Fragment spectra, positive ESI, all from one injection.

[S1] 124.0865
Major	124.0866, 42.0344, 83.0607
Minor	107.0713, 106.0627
Composition C6H10N3+; not identified further. RT = 25.2 min.
Annotated peaks: m/z 42.0344 C2H4N+ loss of C4H6N2; m/z 83.0607 C4H7N2+ loss of C2H3N; m/z 124.0866 C6H10N3+ (precursor)

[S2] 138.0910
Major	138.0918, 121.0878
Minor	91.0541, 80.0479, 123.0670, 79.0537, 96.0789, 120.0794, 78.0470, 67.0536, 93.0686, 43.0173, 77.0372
Composition C8H12NO+; not identified further. RT = 25.5 min.
Structure candidates, most likely first: 14% 1-hydroxy-2,3,4-trimethylpyridin-1-ium, Cc1cc[n+](O)c(C)c1C as [M]+; 11% 1-hydroxy-2,3,6-trimethylpyridin-1-ium, Cc1ccc(C)[n+](O)c1C as [M]+; 10% 1-hydroxy-2,4,6-trimethylpyridin-1-ium, Cc1cc(C)[n+](O)c(C)c1 as [M]+; 9% 1-hydroxy-3,4,5-trimethylpyridin-1-ium, Cc1c[n+](O)cc(C)c1C as [M]+; 4% 2,4,5-trimethyl-1-oxidopyridin-1-ium, Cc1cc(C)[n+]([O-])cc1C as [M+H]+; 52% other
Annotated peaks: m/z 43.0173 C2H3O+ loss of C6H9N; m/z 67.0536 C5H7+ loss of C3H5NO; m/z 79.0537 C6H7+ loss of C2H5NO; m/z 91.0541 C7H7+ loss of CH5NO; m/z 121.0878 C8H11N+•; m/z 123.0670 C7H9NO+•; m/z 138.0918 C8H12NO+ (precursor)

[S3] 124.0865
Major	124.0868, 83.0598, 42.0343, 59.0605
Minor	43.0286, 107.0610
Composition C6H10N3+; not identified further. RT = 25.8 min.
Annotated peaks: m/z 42.0343 C2H4N+ loss of C4H6N2; m/z 59.0605 C2H7N2+ loss of C4H3N; m/z 83.0598 C4H7N2+ loss of C2H3N; m/z 107.0610 C6H7N2+ loss of NH3; m/z 124.0868 C6H10N3+ (precursor)

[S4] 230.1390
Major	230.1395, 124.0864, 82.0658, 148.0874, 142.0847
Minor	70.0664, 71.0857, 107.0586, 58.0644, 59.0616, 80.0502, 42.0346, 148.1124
Composition C12H16N5+; not identified further. Class: Diazines. RT = 25.3 min.
Annotated peaks: m/z 42.0346 C2H4N+; m/z 58.0644 C3H8N+; m/z 71.0857 C5H11+; m/z 80.0502 C5H6N+; m/z 82.0658 C5H8N+; m/z 124.0864 C6H10N3+; m/z 148.0874 C8H10N3+ loss of C4H6N2; m/z 148.1124 C10H14N+ loss of C2H2N4; m/z 230.1395 C12H16N5+ (precursor)

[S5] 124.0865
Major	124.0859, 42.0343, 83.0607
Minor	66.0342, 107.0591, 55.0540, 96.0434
Composition C6H10N3+; not identified further. RT = 25.3 min.
Annotated peaks: m/z 42.0343 C2H4N+ loss of C4H6N2; m/z 55.0540 C4H7+ loss of C2H3N3; m/z 66.0342 C4H4N+ loss of C2H6N2; m/z 83.0607 C4H7N2+ loss of C2H3N; m/z 124.0859 C6H10N3+ (precursor)

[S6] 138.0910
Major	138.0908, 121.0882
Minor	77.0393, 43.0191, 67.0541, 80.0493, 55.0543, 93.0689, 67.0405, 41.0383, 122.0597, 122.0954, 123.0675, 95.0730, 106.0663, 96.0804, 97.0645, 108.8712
Composition C8H12NO+; not identified further. RT = 26.0 min.
Structure candidates for C8H12NO [M]+, most likely first: 29% 1-hydroxy-3,4,5-trimethylpyridin-1-ium, Cc1c[n+](O)cc(C)c1C; 15% 1-hydroxy-2,3,4-trimethylpyridin-1-ium, Cc1cc[n+](O)c(C)c1C; 8% 1-hydroxy-2,4,5-trimethylpyridin-1-ium, Cc1cc(C)[n+](O)cc1C; 8% 1-hydroxy-2,3,6-trimethylpyridin-1-ium, Cc1ccc(C)[n+](O)c1C; 7% 1-hydroxy-2,4,6-trimethylpyridin-1-ium, Cc1cc(C)[n+](O)c(C)c1; 33% other
Annotated peaks: m/z 41.0383 C3H5+ loss of C5H7NO; m/z 55.0543 C4H7+ loss of C4H5NO; m/z 67.0541 C5H7+ loss of C3H5NO; m/z 77.0393 C6H5+ loss of C2H7NO; m/z 80.0493 C5H6N+ loss of C3H6O; m/z 93.0689 C7H9+ loss of CH3NO; m/z 96.0804 C6H10N+ loss of C2H2O; m/z 97.0645 C6H9O+ loss of C2H3N; m/z 121.0882 C8H11N+•; m/z 122.0597 C7H8NO+ loss of CH4; m/z 123.0675 C7H9NO+•; m/z 138.0908 C8H12NO+ (precursor)

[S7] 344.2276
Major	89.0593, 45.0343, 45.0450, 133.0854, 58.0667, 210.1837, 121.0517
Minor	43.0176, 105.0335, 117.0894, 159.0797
[M+NH4]+ of C14H30O8: heptaethylene glycol, OCCOCCOCCOCCOCCOCCOCCO. Class: Organooxygen compounds. RT = 26.3 min.
Structure candidates for C14H30O8 [M+NH4]+, most likely first: 93% heptaethylene glycol, OCCOCCOCCOCCOCCOCCOCCO; 7% other
Annotated peaks: m/z 43.0176 C2H3O+; m/z 45.0343 C2H5O+; m/z 89.0593 C4H9O2+; m/z 105.0335 C7H5O+; m/z 133.0854 C6H13O3+; m/z 159.0797 C11H11O+; m/z 210.1837 C13H24NO+

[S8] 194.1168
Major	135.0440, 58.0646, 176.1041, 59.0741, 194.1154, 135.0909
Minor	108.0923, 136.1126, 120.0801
Ion C11H16NO2+, likely [M+H]+ of C11H15NO2; structure open. RT = 26.3 min.
Structure candidates for C11H15NO2 [M+H]+, most likely first: 7% 1,3-Benzodioxolylbutanamine, CCC(N)Cc1ccc2c(c1)OCO2; 3% CNC(C)Cc1cccc(C(=O)O)c1 (in silico); 90% other
Annotated peaks: m/z 58.0646 C3H8N+; m/z 120.0801 C8H10N+ loss of C3H6O2; m/z 135.0440 C8H7O2+ loss of C3H9N; m/z 136.1126 C9H14N+ loss of C2H2O2; m/z 194.1154 C11H16NO2+ (precursor)

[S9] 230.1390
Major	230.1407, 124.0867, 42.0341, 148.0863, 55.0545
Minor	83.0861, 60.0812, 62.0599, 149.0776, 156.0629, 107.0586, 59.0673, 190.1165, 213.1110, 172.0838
Composition C12H16N5+; not identified further. RT = 26.4 min.
Annotated peaks: m/z 42.0341 C2H4N+; m/z 55.0545 C4H7+; m/z 60.0812 C3H10N+; m/z 83.0861 C6H11+; m/z 124.0867 C6H10N3+; m/z 148.0863 C8H10N3+ loss of C4H6N2; m/z 230.1407 C12H16N5+ (precursor)

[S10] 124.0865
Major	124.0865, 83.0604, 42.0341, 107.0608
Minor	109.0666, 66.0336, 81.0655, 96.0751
Composition C6H10N3+; not identified further. May be an in-source fragment. RT = 26.4 min.
Annotated peaks: m/z 42.0341 C2H4N+ loss of C4H6N2; m/z 66.0336 C4H4N+ loss of C2H6N2; m/z 83.0604 C4H7N2+ loss of C2H3N; m/z 107.0608 C6H7N2+ loss of NH3; m/z 124.0865 C6H10N3+ (precursor)

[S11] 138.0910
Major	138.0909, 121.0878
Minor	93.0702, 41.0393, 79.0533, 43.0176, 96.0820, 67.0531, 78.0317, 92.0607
Composition C8H12NO+; not identified further. RT = 26.6 min.
Structure candidates, most likely first: 5% 2,4,5-trimethyl-1-oxidopyridin-1-ium, Cc1cc(C)[n+]([O-])cc1C as [M+H]+; 5% 1-hydroxy-2,3,4-trimethylpyridin-1-ium, Cc1cc[n+](O)c(C)c1C as [M]+; 4% 2,4,6-Trimethylpyridine 1-oxide, Cc1cc(C)[n+]([O-])c(C)c1 as [M+H]+; 86% other
Annotated peaks: m/z 41.0393 C3H5+ loss of C5H7NO; m/z 43.0176 C2H3O+ loss of C6H9N; m/z 67.0531 C5H7+ loss of C3H5NO; m/z 79.0533 C6H7+ loss of C2H5NO; m/z 93.0702 C7H9+ loss of CH3NO; m/z 121.0878 C8H11N+•; m/z 138.0909 C8H12NO+ (precursor)

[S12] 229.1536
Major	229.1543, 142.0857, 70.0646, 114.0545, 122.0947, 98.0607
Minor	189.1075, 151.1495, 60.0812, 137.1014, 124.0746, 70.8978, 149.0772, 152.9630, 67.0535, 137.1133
Composition C11H21N2O3+; not identified further. RT = 25.8 min.
Structure candidates for C11H20N2O3 [M]+, most likely first: 30% Tmap, CC(C(=O)N1CCCC1C(=O)[O-])[N+](C)(C)C; 70% other
Annotated peaks: m/z 60.0812 C3H10N+; m/z 67.0535 C5H7+; m/z 70.0646 C4H8N+; m/z 98.0607 C5H8NO+; m/z 114.0545 C5H8NO2+; m/z 124.0746 C7H10NO+; m/z 142.0857 C7H12NO2+ loss of C4H9NO; m/z 229.1543 C11H21N2O3+ (precursor)

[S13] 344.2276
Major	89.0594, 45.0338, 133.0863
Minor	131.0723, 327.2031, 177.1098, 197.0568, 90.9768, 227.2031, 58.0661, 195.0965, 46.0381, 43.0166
[M+NH4]+ of C14H30O8: heptaethylene glycol, OCCOCCOCCOCCOCCOCCOCCO. RT = 26.3 min.
Structure candidates for C14H30O8 [M+NH4]+, most likely first: 92% heptaethylene glycol, OCCOCCOCCOCCOCCOCCOCCO; 8% other
Annotated peaks: m/z 45.0338 C2H5O+; m/z 89.0594 C4H9O2+; m/z 133.0863 C6H13O3+

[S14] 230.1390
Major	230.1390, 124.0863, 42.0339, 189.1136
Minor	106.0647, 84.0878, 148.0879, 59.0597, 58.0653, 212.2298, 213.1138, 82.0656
Composition C12H16N5+; not identified further. RT = 25.4 min.
Annotated peaks: m/z 42.0339 C2H4N+; m/z 58.0653 C3H8N+; m/z 59.0597 C2H7N2+; m/z 82.0656 C5H8N+; m/z 106.0647 C7H8N+; m/z 124.0863 C6H10N3+; m/z 189.1136 C10H13N4+ loss of C2H3N; m/z 213.1138 C12H13N4+ loss of NH3; m/z 230.1390 C12H16N5+ (precursor)

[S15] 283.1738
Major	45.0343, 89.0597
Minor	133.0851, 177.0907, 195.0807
[M+H]+ of C12H26O7: Hexaethylene glycol, OCCOCCOCCOCCOCCOCCO. RT = 26.3 min.
Structure candidates for C12H26O7 [M+H]+, most likely first: 96% Hexaethylene glycol, OCCOCCOCCOCCOCCOCCO; 4% other
Annotated peaks: m/z 45.0343 C2H5O+; m/z 89.0597 C4H9O2+; m/z 133.0851 C6H13O3+

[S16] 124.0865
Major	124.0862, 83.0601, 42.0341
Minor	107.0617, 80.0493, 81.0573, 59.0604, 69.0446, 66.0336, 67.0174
Composition C6H10N3+; not identified further. RT = 26.4 min.
Annotated peaks: m/z 42.0341 C2H4N+ loss of C4H6N2; m/z 59.0604 C2H7N2+ loss of C4H3N; m/z 66.0336 C4H4N+ loss of C2H6N2; m/z 69.0446 C3H5N2+ loss of C3H5N; m/z 80.0493 C5H6N+ loss of CH4N2; m/z 83.0601 C4H7N2+ loss of C2H3N; m/z 124.0862 C6H10N3+ (precursor)

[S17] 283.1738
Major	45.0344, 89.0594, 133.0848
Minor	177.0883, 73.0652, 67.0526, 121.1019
[M+H]+ of C12H26O7: Hexaethylene glycol, OCCOCCOCCOCCOCCOCCO. RT = 25.7 min.
Structure candidates for C12H26O7 [M+H]+, most likely first: 95% Hexaethylene glycol, OCCOCCOCCOCCOCCOCCO; 5% other
Annotated peaks: m/z 45.0344 C2H5O+; m/z 73.0652 C4H9O+; m/z 89.0594 C4H9O2+; m/z 121.1019 C9H13+; m/z 133.0848 C6H13O3+

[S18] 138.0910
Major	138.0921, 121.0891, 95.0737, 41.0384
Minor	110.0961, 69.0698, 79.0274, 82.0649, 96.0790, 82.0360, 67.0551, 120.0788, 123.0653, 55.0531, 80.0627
Ion C8H12NO+, likely [M+H]+ of C8H11NO; structure open. RT = 26.6 min.
Structure candidates, most likely first: 25% 2,4,6-Trimethylpyridine 1-oxide, Cc1cc(C)[n+]([O-])c(C)c1 as [M+H]+; 13% 1-hydroxy-2,4,5-trimethylpyridin-1-ium, Cc1cc(C)[n+](O)cc1C as [M]+; 9% 1-hydroxy-2,3,6-trimethylpyridin-1-ium, Cc1ccc(C)[n+](O)c1C as [M]+; 7% 1-hydroxy-2,3,4-trimethylpyridin-1-ium, Cc1cc[n+](O)c(C)c1C as [M]+; 4% 2,3,5-trimethyl-1-oxidopyridin-1-ium, Cc1cc(C)c(C)[n+]([O-])c1 as [M+H]+; 42% other
Annotated peaks: m/z 41.0384 C3H5+ loss of C5H7NO; m/z 55.0531 C4H7+ loss of C4H5NO; m/z 67.0551 C5H7+ loss of C3H5NO; m/z 69.0698 C5H9+ loss of C3H3NO; m/z 82.0649 C5H8N+ loss of C3H4O; m/z 110.0961 C7H12N+ loss of CO; m/z 121.0891 C8H11N+•; m/z 138.0921 C8H12NO+ (precursor)

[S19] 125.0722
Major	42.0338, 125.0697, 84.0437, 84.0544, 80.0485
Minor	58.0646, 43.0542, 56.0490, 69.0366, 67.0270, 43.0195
Composition C6H9N2O+; not identified further. RT = 26.7 min.
Annotated peaks: m/z 42.0338 C2H4N+ loss of C4H5NO; m/z 43.0542 C3H7+ loss of C3H2N2O; m/z 56.0490 C3H6N+ loss of C3H3NO; m/z 58.0646 C3H8N+ loss of C3HNO; m/z 80.0485 C5H6N+ loss of CH3NO; m/z 84.0437 C4H6NO+ loss of C2H3N; m/z 125.0697 C6H9N2O+ (precursor)

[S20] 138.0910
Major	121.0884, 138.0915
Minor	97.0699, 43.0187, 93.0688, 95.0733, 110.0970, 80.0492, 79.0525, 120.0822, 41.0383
Ion C8H12NO+, likely [M+H]+ of C8H11NO; structure open. RT = 26.1 min.
Structure candidates, most likely first: 25% 2,4,6-Trimethylpyridine 1-oxide, Cc1cc(C)[n+]([O-])c(C)c1 as [M+H]+; 13% 1-hydroxy-2,4,5-trimethylpyridin-1-ium, Cc1cc(C)[n+](O)cc1C as [M]+; 9% 1-hydroxy-2,3,6-trimethylpyridin-1-ium, Cc1ccc(C)[n+](O)c1C as [M]+; 7% 1-hydroxy-2,3,4-trimethylpyridin-1-ium, Cc1cc[n+](O)c(C)c1C as [M]+; 4% 2,3,5-trimethyl-1-oxidopyridin-1-ium, Cc1cc(C)c(C)[n+]([O-])c1 as [M+H]+; 42% other
Annotated peaks: m/z 41.0383 C3H5+ loss of C5H7NO; m/z 43.0187 C2H3O+ loss of C6H9N; m/z 80.0492 C5H6N+ loss of C3H6O; m/z 93.0688 C7H9+ loss of CH3NO; m/z 110.0970 C7H12N+ loss of CO; m/z 121.0884 C8H11N+•; m/z 138.0915 C8H12NO+ (precursor)

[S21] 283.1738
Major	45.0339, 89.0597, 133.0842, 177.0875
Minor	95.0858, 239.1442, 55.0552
[M+H]+ of C12H26O7: Hexaethylene glycol, OCCOCCOCCOCCOCCOCCO. RT = 25.2 min.
Structure candidates for C12H26O7 [M+H]+, most likely first: 95% Hexaethylene glycol, OCCOCCOCCOCCOCCOCCO; 5% other
Annotated peaks: m/z 45.0339 C2H5O+; m/z 89.0597 C4H9O2+; m/z 95.0858 C7H11+

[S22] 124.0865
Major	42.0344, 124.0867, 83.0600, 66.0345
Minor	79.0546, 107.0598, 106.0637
Composition C6H10N3+; not identified further. RT = 25.8 min.
Annotated peaks: m/z 42.0344 C2H4N+ loss of C4H6N2; m/z 66.0345 C4H4N+ loss of C2H6N2; m/z 83.0600 C4H7N2+ loss of C2H3N; m/z 107.0598 C6H7N2+ loss of NH3; m/z 124.0867 C6H10N3+ (precursor)

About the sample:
Organism: Homo sapiens
Instrument: 6545 Q-TOF LC/MS
Study: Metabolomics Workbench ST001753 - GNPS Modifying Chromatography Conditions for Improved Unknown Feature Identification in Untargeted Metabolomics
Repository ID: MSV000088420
